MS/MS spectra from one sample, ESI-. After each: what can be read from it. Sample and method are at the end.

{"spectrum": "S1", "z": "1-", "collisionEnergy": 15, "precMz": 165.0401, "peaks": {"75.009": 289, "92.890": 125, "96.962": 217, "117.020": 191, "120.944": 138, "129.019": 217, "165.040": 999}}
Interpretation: Ion C5H9O6-, likely [M-H]- of C5H10O6; structure open. Confidence 0.95. Observed at 43 s.
Peaks:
  m/z 165.040 C5H9O6- precursor
  m/z 129.019 C5H5O4-
  m/z 117.020 C4H5O4-
  m/z 75.009 C2H3O3-
Structure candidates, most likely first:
  0.45 Xylonic acid, O=C(O)C(O)C(O)C(O)CO as [M-H]-
  0.05 2,3,5,5-tetrahydroxypentanoic acid, O=C(O)C(O)C(O)CC(O)O as [M-H]-
  0.04 Erythrulose, O=C(CO)C(O)CO as [M+HCOO]-
  0.46 none of these

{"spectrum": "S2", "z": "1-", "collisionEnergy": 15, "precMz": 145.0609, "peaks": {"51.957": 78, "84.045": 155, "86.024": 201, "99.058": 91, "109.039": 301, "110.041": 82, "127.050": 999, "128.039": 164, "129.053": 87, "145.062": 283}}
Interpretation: Ion formula C5H9N2O3-; adduct and structure open. Likely class: Carboxylic acids and derivatives. Confidence 1.00. Observed at 145 s.
Peaks:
  m/z 145.062 C5H9N2O3- precursor
  m/z 127.050 C5H7N2O2-
  m/z 99.058 C4H7N2O-
  m/z 86.024 C3H4NO2-
  m/z 84.045 C4H6NO-

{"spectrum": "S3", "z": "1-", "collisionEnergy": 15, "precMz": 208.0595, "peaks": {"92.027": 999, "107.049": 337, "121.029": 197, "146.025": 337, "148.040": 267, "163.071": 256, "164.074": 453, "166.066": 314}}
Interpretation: Ion formula C10H10NO4-; adduct and structure open. Likely class: Carboxylic acids and derivatives. Confidence 1.00. Observed at 165 s.
Peaks:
  m/z 148.040 C8H6NO2-
  m/z 121.029 C7H5O2-
  m/z 107.049 C7H7O-

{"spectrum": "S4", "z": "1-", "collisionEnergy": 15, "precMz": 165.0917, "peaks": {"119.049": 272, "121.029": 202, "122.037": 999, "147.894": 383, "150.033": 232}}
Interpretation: Ion C10H13O2-, likely [M-H]- of C10H14O2; structure open. Confidence 0.92. Observed at 205 s.
Peaks:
  m/z 121.029 C7H5O2-
  m/z 119.049 C8H7O-
Structure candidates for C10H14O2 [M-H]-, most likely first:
  0.32 4-Butylresorcinol, CCCCc1ccc(O)cc1O
  0.03 4-butyl-5-hydroxycyclohexa-2,4-dien-1-one, CCCCC1=C(O)CC(=O)C=C1
  0.65 none of these

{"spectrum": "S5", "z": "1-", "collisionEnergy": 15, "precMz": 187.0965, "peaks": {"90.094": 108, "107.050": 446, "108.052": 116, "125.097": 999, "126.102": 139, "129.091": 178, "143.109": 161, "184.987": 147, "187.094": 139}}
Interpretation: Ion C9H15O4-, likely [M-H]- of C9H16O4; structure open. Confidence 0.91. Observed at 250 s.
Peaks:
  m/z 143.109 C8H15O2-
  m/z 125.097 C8H13O-
  m/z 107.050 C7H7O-
Structure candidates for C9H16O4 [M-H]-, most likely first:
  0.34 Azelaic acid, O=C(O)CCCCCCCC(=O)O
  0.12 3-ethylheptanedioic acid, CCC(CCCC(=O)O)CC(=O)O
  0.10 3,4-dimethylheptanedioic acid, CC(CCC(=O)O)C(C)CC(=O)O
  0.44 none of these

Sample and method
Mass spectrometer: Waters SYNAPT G2-S
